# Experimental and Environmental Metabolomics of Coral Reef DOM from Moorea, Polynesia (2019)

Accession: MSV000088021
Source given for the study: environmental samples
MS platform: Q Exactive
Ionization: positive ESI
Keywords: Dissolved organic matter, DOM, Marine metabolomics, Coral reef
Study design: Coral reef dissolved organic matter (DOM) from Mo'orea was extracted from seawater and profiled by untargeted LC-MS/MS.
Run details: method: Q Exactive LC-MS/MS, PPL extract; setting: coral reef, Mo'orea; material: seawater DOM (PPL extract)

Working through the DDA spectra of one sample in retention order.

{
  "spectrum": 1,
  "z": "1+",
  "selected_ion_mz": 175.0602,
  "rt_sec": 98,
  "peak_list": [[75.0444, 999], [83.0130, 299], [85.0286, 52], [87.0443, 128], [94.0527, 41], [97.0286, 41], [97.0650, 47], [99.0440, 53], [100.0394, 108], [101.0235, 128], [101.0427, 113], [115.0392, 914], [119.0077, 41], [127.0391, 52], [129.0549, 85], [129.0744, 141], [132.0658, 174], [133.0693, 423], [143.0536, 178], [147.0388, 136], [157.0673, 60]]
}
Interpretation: The ion is C7H11O5+.
Peak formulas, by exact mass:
- m/z 75.0444 C3H7O2+
- m/z 83.0130 C4H3O2+ (C3H8O3 lost)
- m/z 85.0286 C4H5O2+ (C3H6O3 lost)
- m/z 87.0443 C4H7O2+ (C3H4O3 lost)
- m/z 97.0286 C5H5O2+ (C2H6O3 lost)
- m/z 97.0650 C6H9O+ (CH2O4 lost)
- m/z 99.0440 C5H7O2+ (C2H4O3 lost)
- m/z 101.0235 C4H5O3+ (C3H6O2 lost)
- m/z 115.0392 C5H7O3+ (C2H4O2 lost)
- m/z 127.0391 C6H7O3+ (CH4O2 lost)
- m/z 129.0549 C6H9O3+ (CH2O2 lost)

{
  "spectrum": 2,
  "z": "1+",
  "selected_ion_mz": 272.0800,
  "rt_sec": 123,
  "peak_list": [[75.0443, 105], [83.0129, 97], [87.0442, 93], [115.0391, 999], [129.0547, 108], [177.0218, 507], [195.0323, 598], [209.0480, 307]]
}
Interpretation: The ion is C8H18NO7S+.
Peak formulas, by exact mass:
- m/z 75.0443 C3H7O2+
- m/z 83.0129 C4H3O2+
- m/z 87.0442 C4H7O2+
- m/z 115.0391 C5H7O3+
- m/z 129.0547 C6H9O3+
- m/z 177.0218 C6H9O4S+ (C2H9NO3 lost)
- m/z 195.0323 C6H11O5S+ (C2H7NO2 lost)
- m/z 209.0480 C7H13O5S+ (CH5NO2 lost)

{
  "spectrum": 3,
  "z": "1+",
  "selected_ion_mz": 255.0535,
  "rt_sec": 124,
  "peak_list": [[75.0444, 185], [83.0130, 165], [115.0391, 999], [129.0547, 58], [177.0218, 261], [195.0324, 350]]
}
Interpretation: The ion is C8H15O7S+. Another ion of the same compound would help confirm this.
Peak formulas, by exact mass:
- m/z 75.0444 C3H7O2+
- m/z 83.0130 C4H3O2+
- m/z 115.0391 C5H7O3+
- m/z 129.0547 C6H9O3+
- m/z 177.0218 C6H9O4S+ (C2H6O3 lost)
- m/z 195.0324 C6H11O5S+ (C2H4O2 lost)

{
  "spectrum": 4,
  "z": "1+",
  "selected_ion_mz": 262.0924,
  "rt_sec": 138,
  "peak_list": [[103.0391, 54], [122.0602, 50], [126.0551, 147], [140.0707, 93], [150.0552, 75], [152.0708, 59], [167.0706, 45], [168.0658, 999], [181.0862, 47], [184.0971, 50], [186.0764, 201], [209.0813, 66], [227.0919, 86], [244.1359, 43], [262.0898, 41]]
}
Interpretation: Best ion formula, uncertain: C10H16NO7+.
Peak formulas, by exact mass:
- m/z 103.0391 C4H7O3+
- m/z 122.0602 C7H8NO+
- m/z 126.0551 C6H8NO2+
- m/z 140.0707 C7H10NO2+
- m/z 150.0552 C8H8NO2+
- m/z 152.0708 C8H10NO2+
- m/z 167.0706 C9H11O3+ (CH5NO4 lost)
- m/z 168.0658 C8H10NO3+ (C2H6O4 lost)
- m/z 184.0971 C9H14NO3+ (CH2O4 lost)
- m/z 186.0764 C8H12NO4+ (C2H4O3 lost)
- m/z 262.0898 C10H16NO7+ precursor

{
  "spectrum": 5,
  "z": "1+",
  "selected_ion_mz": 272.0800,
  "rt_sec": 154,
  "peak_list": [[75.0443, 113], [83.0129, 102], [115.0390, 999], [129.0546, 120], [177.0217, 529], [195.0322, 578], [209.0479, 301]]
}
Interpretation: The ion is C8H18NO7S+.
Peak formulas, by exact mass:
- m/z 75.0443 C3H7O2+
- m/z 83.0129 C4H3O2+
- m/z 115.0390 C5H7O3+
- m/z 129.0546 C6H9O3+
- m/z 177.0217 C6H9O4S+ (C2H9NO3 lost)
- m/z 195.0322 C6H11O5S+ (C2H7NO2 lost)
- m/z 209.0479 C7H13O5S+ (CH5NO2 lost)

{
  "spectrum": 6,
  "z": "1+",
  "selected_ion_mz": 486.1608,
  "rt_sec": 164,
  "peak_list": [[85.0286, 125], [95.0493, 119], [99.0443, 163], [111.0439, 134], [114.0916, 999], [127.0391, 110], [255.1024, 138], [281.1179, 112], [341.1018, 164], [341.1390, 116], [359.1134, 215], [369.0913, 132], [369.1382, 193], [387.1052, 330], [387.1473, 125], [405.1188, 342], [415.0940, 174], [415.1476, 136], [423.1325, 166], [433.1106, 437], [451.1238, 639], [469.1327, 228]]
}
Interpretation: The ion is C21H28NO12+.
Peak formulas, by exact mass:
- m/z 85.0286 C4H5O2+
- m/z 95.0493 C6H7O+
- m/z 99.0443 C5H7O2+
- m/z 111.0439 C6H7O2+
- m/z 127.0391 C6H7O3+
- m/z 255.1024 C16H15O3+
- m/z 281.1179 C18H17O3+
- m/z 341.1018 C19H17O6+
- m/z 341.1390 C20H21O5+
- m/z 359.1134 C19H19O7+
- m/z 369.0913 C12H19NO12+•
- m/z 405.1188 C20H21O9+ (CH7NO3 lost)
- m/z 415.1476 C18H25NO10+•
- m/z 451.1238 C21H23O11+ (H2O + NH3 lost)

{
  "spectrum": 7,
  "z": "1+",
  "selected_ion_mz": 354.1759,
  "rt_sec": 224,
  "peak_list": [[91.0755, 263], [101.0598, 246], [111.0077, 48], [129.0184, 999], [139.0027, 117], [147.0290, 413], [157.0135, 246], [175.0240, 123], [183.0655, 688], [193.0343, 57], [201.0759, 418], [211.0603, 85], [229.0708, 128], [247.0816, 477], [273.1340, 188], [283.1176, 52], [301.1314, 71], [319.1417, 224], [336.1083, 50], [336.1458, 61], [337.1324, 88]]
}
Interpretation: The ion is C14H28NO9+. Another ion of the same compound would help confirm this.
Peak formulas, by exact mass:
- m/z 91.0755 C4H11O2+
- m/z 101.0598 C5H9O2+
- m/z 111.0077 C5H3O3+
- m/z 129.0184 C5H5O4+
- m/z 147.0290 C5H7O5+
- m/z 157.0135 C6H5O5+
- m/z 175.0240 C6H7O6+
- m/z 183.0655 C9H11O4+
- m/z 193.0343 C6H9O7+
- m/z 273.1340 C13H21O6+ (CH7NO3 lost)
- m/z 283.1176 C14H19O6+ (H9NO3 lost)

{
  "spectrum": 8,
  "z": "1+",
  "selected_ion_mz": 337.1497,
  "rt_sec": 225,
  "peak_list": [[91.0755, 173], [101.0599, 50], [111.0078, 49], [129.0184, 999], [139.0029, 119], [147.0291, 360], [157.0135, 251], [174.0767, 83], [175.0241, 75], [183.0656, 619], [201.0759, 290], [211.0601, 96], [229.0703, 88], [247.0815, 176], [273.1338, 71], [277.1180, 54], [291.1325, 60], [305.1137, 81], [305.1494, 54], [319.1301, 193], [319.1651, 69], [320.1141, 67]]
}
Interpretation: C14H25O9+; most likely C14H24O9 as [M+H]+. No structure assigned. Likely class: Carboxylic acids and derivatives.
Peak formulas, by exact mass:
- m/z 91.0755 C4H11O2+
- m/z 101.0599 C5H9O2+
- m/z 111.0078 C5H3O3+
- m/z 129.0184 C5H5O4+
- m/z 147.0291 C5H7O5+
- m/z 157.0135 C6H5O5+
- m/z 175.0241 C6H7O6+
- m/z 183.0656 C9H11O4+
- m/z 201.0759 C9H13O5+
- m/z 247.0815 C10H15O7+ (C4H10O2 lost)
- m/z 273.1338 C13H21O6+ (CH2O2 + H2O lost)

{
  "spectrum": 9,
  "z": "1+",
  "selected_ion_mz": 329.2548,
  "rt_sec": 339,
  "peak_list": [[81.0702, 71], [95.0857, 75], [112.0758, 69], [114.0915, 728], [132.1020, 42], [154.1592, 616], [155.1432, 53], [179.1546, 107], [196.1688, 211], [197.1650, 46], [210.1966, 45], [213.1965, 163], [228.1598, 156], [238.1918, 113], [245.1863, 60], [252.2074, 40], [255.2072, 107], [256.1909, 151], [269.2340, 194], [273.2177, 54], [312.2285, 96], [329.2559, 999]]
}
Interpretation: C16H33N4O3+; most likely C16H32N4O3 as [M+H]+. No structure assigned.
Peak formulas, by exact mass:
- m/z 81.0702 C6H9+
- m/z 95.0857 C7H11+
- m/z 112.0758 C6H10NO+
- m/z 114.0915 C6H12NO+
- m/z 132.1020 C6H14NO2+
- m/z 154.1592 C10H20N+
- m/z 155.1432 C10H19O+
- m/z 179.1546 C11H19N2+
- m/z 197.1650 C11H21N2O+
- m/z 210.1966 C12H24N3+
- m/z 213.1965 C12H25N2O+
- m/z 228.1598 C12H22NO3+
- m/z 238.1918 C13H24N3O+ (C3H9NO2 lost)
- m/z 245.1863 C12H25N2O3+ (C4H8N2 lost)
- m/z 252.2074 C14H26N3O+ (C2H7NO2 lost)
- m/z 255.2072 C14H27N2O2+ (C2H6N2O lost)
- m/z 256.1909 C14H26NO3+ (C2H7N3 lost)
- m/z 269.2340 C14H29N4O+ (C2H4O2 lost)
- m/z 273.2177 C14H29N2O3+ (C2H4N2 lost)
- m/z 312.2285 C16H30N3O3+ (NH3 lost)
- m/z 329.2559 C16H33N4O3+ precursor

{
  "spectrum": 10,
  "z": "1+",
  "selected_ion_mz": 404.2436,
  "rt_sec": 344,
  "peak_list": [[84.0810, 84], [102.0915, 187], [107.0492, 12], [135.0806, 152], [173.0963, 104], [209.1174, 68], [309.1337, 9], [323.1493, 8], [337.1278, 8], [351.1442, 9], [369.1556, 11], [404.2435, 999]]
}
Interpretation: C23H34NO5+; most likely C23H33NO5 as [M+H]+. No structure assigned. Likely class: Benzene and substituted derivatives.
Ranked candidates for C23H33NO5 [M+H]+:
- CN(C)CC(O)COc1ccc(C(C)(C)c2ccc(OCC(O)CO)cc2)cc1 (in silico) (0.10)
- CCNCC(O)COc1ccc(C(C)(C)c2ccc(OCC(O)CO)cc2)cc1 (in silico) (0.09)
- not listed (0.81)
Peak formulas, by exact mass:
- m/z 84.0810 C5H10N+
- m/z 102.0915 C5H12NO+
- m/z 107.0492 C7H7O+
- m/z 135.0806 C9H11O+
- m/z 173.0963 C12H13O+
- m/z 209.1174 C12H17O3+
- m/z 404.2435 C23H34NO5+ precursor

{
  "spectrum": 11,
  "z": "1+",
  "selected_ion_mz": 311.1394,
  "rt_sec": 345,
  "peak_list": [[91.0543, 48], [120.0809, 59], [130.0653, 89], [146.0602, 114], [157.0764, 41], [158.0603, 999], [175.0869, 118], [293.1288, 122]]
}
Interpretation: C18H19N2O3+; most likely C18H18N2O3 as [M+H]+. No structure assigned.
Ranked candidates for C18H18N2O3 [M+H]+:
- O=C(Cc1ccccc1)NCCC1(O)C(=O)Nc2ccccc21 (in silico) (0.14)
- not listed (0.86)
Peak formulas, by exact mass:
- m/z 91.0543 C7H7+
- m/z 120.0809 C8H10N+
- m/z 130.0653 C9H8N+
- m/z 146.0602 C9H8NO+
- m/z 157.0764 C10H9N2+
- m/z 158.0603 C10H8NO+
- m/z 175.0869 C10H11N2O+
- m/z 293.1288 C18H17N2O2+ (H2O lost)

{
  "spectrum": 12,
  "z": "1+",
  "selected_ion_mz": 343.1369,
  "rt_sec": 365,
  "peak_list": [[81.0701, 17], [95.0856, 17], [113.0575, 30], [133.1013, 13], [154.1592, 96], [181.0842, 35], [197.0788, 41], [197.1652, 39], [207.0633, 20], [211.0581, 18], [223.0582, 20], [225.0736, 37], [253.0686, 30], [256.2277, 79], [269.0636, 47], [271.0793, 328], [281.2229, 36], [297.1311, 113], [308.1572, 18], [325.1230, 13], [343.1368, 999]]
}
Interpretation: C14H24NaO8+; most likely C14H24O8 as [M+Na]+. No structure assigned.
Peak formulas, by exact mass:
- m/z 81.0701 C6H9+
- m/z 95.0856 C7H11+
- m/z 113.0575 C4H10NaO2+
- m/z 133.1013 C10H13+
- m/z 181.0842 C8H14NaO3+
- m/z 197.0788 C8H14NaO4+
- m/z 207.0633 C9H12NaO4+
- m/z 211.0581 C8H12NaO5+
- m/z 223.0582 C9H12NaO5+
- m/z 225.0736 C9H14NaO5+
- m/z 253.0686 C10H14NaO6+ (C4H10O2 lost)
- m/z 269.0636 C10H14NaO7+ (C4H10O lost)
- m/z 271.0793 C10H16NaO7+ (C4H8O lost)
- m/z 297.1311 C13H22NaO6+ (CH2O2 lost)
- m/z 343.1368 C14H24NaO8+ precursor

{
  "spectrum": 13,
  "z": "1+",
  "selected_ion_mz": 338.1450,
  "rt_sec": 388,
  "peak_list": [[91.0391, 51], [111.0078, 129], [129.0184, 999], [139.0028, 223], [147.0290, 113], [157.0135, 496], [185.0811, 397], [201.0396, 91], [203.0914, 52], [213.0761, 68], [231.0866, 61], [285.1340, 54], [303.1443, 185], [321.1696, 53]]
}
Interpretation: C13H24NO9+; most likely C13H20O9 as [M+NH4]+. No structure assigned. Likely class: Carboxylic acids and derivatives.
Peak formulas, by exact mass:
- m/z 91.0391 C3H7O3+
- m/z 111.0078 C5H3O3+
- m/z 129.0184 C5H5O4+
- m/z 147.0290 C5H7O5+
- m/z 157.0135 C6H5O5+
- m/z 185.0811 C9H13O4+
- m/z 203.0914 C9H15O5+
- m/z 213.0761 C10H13O5+
- m/z 231.0866 C10H15O6+

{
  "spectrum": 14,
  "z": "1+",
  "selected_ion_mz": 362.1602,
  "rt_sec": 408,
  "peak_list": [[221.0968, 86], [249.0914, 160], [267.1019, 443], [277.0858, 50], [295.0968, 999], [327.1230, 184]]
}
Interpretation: The ion is C19H24NO6+.
Peak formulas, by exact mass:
- m/z 221.0968 C16H13O+
- m/z 249.0914 C17H13O2+
- m/z 267.1019 C17H15O3+ (C2H9NO3 lost)
- m/z 277.0858 C18H13O3+ (CH11NO3 lost)
- m/z 295.0968 C18H15O4+ (CH9NO2 lost)
- m/z 327.1230 C19H19O5+ (H2O + NH3 lost)

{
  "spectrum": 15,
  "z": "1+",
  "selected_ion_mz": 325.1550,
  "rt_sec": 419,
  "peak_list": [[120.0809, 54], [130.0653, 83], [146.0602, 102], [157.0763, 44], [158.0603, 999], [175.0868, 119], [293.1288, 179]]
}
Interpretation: C19H21N2O3+; most likely C19H20N2O3 as [M+H]+. No structure assigned.
Ranked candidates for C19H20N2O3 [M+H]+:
- COC1(CCNC(=O)Cc2ccccc2)C(=O)Nc2ccccc21 (in silico) (0.17)
- not listed (0.83)
Peak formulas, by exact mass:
- m/z 120.0809 C8H10N+
- m/z 130.0653 C9H8N+
- m/z 146.0602 C9H8NO+
- m/z 157.0763 C10H9N2+
- m/z 158.0603 C10H8NO+
- m/z 175.0868 C10H11N2O+
- m/z 293.1288 C18H17N2O2+ (CH4O lost)

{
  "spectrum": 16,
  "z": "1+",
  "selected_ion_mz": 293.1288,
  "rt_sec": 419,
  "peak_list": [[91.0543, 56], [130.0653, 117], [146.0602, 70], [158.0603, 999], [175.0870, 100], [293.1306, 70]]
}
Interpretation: The ion is C18H17N2O2+.
Peak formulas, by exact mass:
- m/z 91.0543 C7H7+
- m/z 130.0653 C9H8N+
- m/z 146.0602 C9H8NO+
- m/z 158.0603 C10H8NO+
- m/z 175.0870 C10H11N2O+
- m/z 293.1306 C18H17N2O2+ precursor

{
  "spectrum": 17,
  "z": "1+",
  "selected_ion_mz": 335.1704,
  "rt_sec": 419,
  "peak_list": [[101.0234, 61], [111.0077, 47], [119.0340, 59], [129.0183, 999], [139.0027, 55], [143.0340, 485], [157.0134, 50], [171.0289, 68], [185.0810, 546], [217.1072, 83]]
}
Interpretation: C15H27O8+; most likely C15H26O8 as [M+H]+. No structure assigned. Likely class: Carboxylic acids and derivatives.
Peak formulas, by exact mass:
- m/z 101.0234 C4H5O3+
- m/z 111.0077 C5H3O3+
- m/z 119.0340 C4H7O4+
- m/z 129.0183 C5H5O4+
- m/z 143.0340 C6H7O4+
- m/z 157.0134 C6H5O5+
- m/z 171.0289 C7H7O5+
- m/z 185.0810 C9H13O4+
- m/z 217.1072 C10H17O5+

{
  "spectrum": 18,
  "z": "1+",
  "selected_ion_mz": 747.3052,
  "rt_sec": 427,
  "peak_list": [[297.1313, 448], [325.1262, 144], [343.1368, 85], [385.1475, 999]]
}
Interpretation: C32H52NaO18+; most likely C16H26O9 as [2M+Na]+. No structure assigned. Likely class: Carboxylic acids and derivatives. Another ion of the same compound would help confirm this.
Peak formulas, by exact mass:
- m/z 297.1313 C13H22NaO6+
- m/z 325.1262 C14H22NaO7+
- m/z 343.1368 C14H24NaO8+
- m/z 385.1475 C16H26NaO9+

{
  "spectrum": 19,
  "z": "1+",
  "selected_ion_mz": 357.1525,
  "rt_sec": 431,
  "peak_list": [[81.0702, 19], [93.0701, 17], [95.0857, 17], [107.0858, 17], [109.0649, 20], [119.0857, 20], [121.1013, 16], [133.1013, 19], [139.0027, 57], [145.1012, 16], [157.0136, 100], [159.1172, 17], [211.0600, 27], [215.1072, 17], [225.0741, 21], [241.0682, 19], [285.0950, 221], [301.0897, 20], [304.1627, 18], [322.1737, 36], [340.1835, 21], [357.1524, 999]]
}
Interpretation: C15H26NaO8+; most likely C15H26O8 as [M+Na]+. No structure assigned. Likely class: Carboxylic acids and derivatives. Another ion of the same compound would help confirm this.
Peak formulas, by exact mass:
- m/z 81.0702 C6H9+
- m/z 93.0701 C7H9+
- m/z 95.0857 C7H11+
- m/z 107.0858 C8H11+
- m/z 109.0649 C7H9O+
- m/z 119.0857 C9H11+
- m/z 121.1013 C9H13+
- m/z 133.1013 C10H13+
- m/z 145.1012 C11H13+
- m/z 157.0136 C6H5O5+
- m/z 159.1172 C12H15+
- m/z 215.1072 C14H15O2+
- m/z 225.0741 C9H14NaO5+
- m/z 241.0682 C9H14NaO6+
- m/z 285.0950 C11H18NaO7+ (C4H8O lost)
- m/z 301.0897 C11H18NaO8+ (C4H8 lost)
- m/z 357.1524 C15H26NaO8+ precursor

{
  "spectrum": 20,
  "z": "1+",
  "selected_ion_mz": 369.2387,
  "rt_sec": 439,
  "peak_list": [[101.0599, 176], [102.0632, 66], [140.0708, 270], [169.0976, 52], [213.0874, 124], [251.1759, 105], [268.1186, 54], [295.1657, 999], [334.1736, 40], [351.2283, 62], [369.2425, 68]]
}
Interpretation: C19H33N2O5+; most likely C19H32N2O5 as [M+H]+. No structure assigned.
Peak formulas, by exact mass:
- m/z 101.0599 C5H9O2+
- m/z 140.0708 C7H10NO2+
- m/z 169.0976 C8H13N2O2+
- m/z 213.0874 C9H13N2O4+
- m/z 251.1759 C14H23N2O2+
- m/z 268.1186 C13H18NO5+
- m/z 295.1657 C15H23N2O4+ (C4H10O lost)
- m/z 351.2283 C19H31N2O4+ (H2O lost)
- m/z 369.2425 C19H33N2O5+ precursor

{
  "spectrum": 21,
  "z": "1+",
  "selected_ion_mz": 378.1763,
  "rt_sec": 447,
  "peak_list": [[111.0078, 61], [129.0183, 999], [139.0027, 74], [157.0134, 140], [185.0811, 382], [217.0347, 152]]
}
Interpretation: C16H28NO9+; most likely C16H24O9 as [M+NH4]+. No structure assigned. Likely class: Carboxylic acids and derivatives.
Peak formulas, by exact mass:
- m/z 111.0078 C5H3O3+
- m/z 129.0183 C5H5O4+
- m/z 157.0134 C6H5O5+
- m/z 185.0811 C9H13O4+
- m/z 217.0347 C8H9O7+

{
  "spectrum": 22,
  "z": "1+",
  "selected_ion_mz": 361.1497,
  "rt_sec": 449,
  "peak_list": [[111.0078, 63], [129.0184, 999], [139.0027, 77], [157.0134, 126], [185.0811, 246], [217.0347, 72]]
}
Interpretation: C16H25O9+; most likely C16H24O9 as [M+H]+. No structure assigned.
Peak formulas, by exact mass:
- m/z 111.0078 C5H3O3+
- m/z 129.0184 C5H5O4+
- m/z 157.0134 C6H5O5+
- m/z 185.0811 C9H13O4+
- m/z 217.0347 C8H9O7+

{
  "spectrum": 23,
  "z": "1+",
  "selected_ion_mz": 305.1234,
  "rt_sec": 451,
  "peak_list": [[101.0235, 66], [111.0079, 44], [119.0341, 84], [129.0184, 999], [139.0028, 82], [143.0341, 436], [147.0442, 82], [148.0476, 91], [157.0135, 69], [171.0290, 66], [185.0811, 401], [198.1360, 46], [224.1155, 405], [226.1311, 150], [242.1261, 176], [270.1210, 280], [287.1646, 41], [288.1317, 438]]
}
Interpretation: C13H21O8+; most likely C13H20O8 as [M+H]+. No structure assigned. Likely class: Carboxylic acids and derivatives.
Peak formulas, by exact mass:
- m/z 101.0235 C4H5O3+
- m/z 111.0079 C5H3O3+
- m/z 119.0341 C4H7O4+
- m/z 129.0184 C5H5O4+
- m/z 143.0341 C6H7O4+
- m/z 147.0442 C9H7O2+
- m/z 157.0135 C6H5O5+
- m/z 171.0290 C7H7O5+
- m/z 185.0811 C9H13O4+

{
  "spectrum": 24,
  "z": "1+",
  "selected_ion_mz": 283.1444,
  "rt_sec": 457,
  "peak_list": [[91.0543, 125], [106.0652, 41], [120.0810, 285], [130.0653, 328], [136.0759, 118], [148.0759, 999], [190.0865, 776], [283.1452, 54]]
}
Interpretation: C17H19N2O2+; most likely C17H18N2O2 as [M+H]+. No structure assigned.
Ranked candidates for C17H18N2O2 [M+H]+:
- N-phenyl-3-[(2-phenylacetyl)amino]propanamide, O=C(Cc1ccccc1)NCCC(=O)Nc1ccccc1 (0.06)
- Nc1ccccc1C(=O)CCNC(=O)Cc1ccccc1 (in silico) (0.04)
- not listed (0.90)
Peak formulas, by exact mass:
- m/z 91.0543 C7H7+
- m/z 106.0652 C7H8N+
- m/z 120.0810 C8H10N+
- m/z 130.0653 C9H8N+
- m/z 136.0759 C8H10NO+
- m/z 148.0759 C9H10NO+
- m/z 190.0865 C11H12NO2+ (C6H7N lost)
- m/z 283.1452 C17H19N2O2+ precursor

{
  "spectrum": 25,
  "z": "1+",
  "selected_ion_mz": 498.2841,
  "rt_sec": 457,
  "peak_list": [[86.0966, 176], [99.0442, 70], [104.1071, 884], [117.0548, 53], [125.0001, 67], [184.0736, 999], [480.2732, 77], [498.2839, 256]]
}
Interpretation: C22H45NO9P+; most likely C22H44NO9P as [M+H]+. No structure assigned. Likely class: Glycerophospholipids.
Peak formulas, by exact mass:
- m/z 86.0966 C5H12N+
- m/z 99.0442 C5H7O2+
- m/z 104.1071 C5H14NO+
- m/z 117.0548 C5H9O3+
- m/z 125.0001 C2H6O4P+
- m/z 184.0736 C5H15NO4P+
- m/z 480.2732 C22H43NO8P+ (H2O lost)
- m/z 498.2839 C22H45NO9P+ precursor
